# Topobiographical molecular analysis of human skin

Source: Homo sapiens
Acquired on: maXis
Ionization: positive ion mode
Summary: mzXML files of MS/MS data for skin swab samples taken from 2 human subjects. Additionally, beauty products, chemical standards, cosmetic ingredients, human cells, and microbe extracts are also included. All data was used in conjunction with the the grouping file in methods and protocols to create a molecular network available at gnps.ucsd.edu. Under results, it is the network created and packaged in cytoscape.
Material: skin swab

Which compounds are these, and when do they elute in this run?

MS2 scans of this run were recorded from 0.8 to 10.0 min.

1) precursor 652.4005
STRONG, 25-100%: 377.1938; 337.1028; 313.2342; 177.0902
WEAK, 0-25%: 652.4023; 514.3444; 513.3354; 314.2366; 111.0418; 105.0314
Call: C35H58NO10+; most likely C35H54O10 as [M+NH4]+. No structure assigned. Class: Benzene and substituted derivatives. (p = 0.94). Eluted at 8.00 min.
Assigned peaks: 105.0314 C7H5O+; 111.0418 C6H7O2+; 177.0902 C11H13O2+; 313.2342 C18H33O4+; 377.1938 C21H29O6+; 513.3354 C28H49O8+ loss of C7H9NO2; 514.3444 C31H48NO5+ loss of C4H10O5; 652.4023 C35H58NO10+ (precursor)

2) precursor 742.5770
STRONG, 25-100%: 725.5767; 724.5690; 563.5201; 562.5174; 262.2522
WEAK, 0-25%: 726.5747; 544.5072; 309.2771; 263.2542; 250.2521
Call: C42H80NO9+; most likely C42H79NO9 as [M+H]+. No structure assigned. Class: Sphingolipids. (p = 0.97). Eluted at 9.21 min.
Assigned peaks: 250.2521 C17H32N+; 262.2522 C18H32N+; 309.2771 C20H37O2+; 544.5072 C36H66NO2+ loss of C6H14O7; 562.5174 C36H68NO3+ loss of C6H12O6; 724.5690 C42H78NO8+ loss of H2O

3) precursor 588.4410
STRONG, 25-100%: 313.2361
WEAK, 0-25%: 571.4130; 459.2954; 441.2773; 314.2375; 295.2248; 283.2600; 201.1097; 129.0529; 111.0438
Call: C32H62NO8+; most likely C32H58O8 as [M+NH4]+. No structure assigned. Class: Fatty Acyls. (p = 0.94). Eluted at 8.71 min.
Assigned peaks: 111.0438 C6H7O2+; 129.0529 C6H9O3+; 201.1097 C10H17O4+; 283.2600 C18H35O2+; 295.2248 C18H31O3+; 313.2361 C18H33O4+; 459.2954 C24H43O8+ loss of C8H19N; 571.4130 C32H59O8+ loss of NH3

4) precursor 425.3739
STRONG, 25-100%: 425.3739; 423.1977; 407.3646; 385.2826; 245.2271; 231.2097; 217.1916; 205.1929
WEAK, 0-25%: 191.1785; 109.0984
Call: Ion formula C30H49O+; adduct and structure open. (p = 0.93). Eluted at 8.22 min.
Assigned peaks: 191.1785 C14H23+; 205.1929 C15H25+; 217.1916 C16H25+; 231.2097 C17H27+ loss of C13H22O; 245.2271 C18H29+ loss of C12H20O; 407.3646 C30H47+ loss of H2O; 425.3739 C30H49O+ (precursor)
Structure candidates for C30H52O3 [M+H-2H2O]+, most likely first: Protopanaxadiol, CC(C)=CCCC(C)(O)C1CCC2(C)C1C(O)CC1C3(C)CCC(O)C(C)(C)C3CCC12C: 0.12; other: 0.88

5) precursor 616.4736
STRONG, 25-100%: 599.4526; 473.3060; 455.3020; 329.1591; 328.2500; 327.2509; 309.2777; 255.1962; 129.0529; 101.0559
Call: Ion formula C34H66NO8+; adduct and structure open. Class: Fatty Acyls. (p = 0.99). Eluted at 8.99 min.
Assigned peaks: 129.0529 C6H9O3+; 309.2777 C20H37O2+; 327.2509 C19H35O4+; 328.2500 C18H34NO4+; 329.1591 C16H25O7+; 473.3060 C25H45O8+ loss of C9H21N; 599.4526 C34H63O8+ loss of NH3

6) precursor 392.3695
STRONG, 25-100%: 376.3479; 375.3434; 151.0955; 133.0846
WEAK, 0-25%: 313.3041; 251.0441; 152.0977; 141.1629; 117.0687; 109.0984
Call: C22H50NO4+; most likely C22H46O4 as [M+NH4]+. No structure assigned. (p = 0.92). Eluted at 8.05 min.
Assigned peaks: 141.1629 C10H21+; 151.0955 C6H15O4+; 375.3434 C22H47O4+ loss of NH3
Structure candidates for C22H46O4 [M+NH4]+, most likely first: 2-[2-(2-hexadecoxyethoxy)ethoxy]ethanol, CCCCCCCCCCCCCCCCOCCOCCOCCO: 0.29; 2-[2-[2-(2-hexyldecoxy)ethoxy]ethoxy]ethanol, CCCCCCCCC(CCCCCC)COCCOCCOCCO: 0.12; other: 0.59
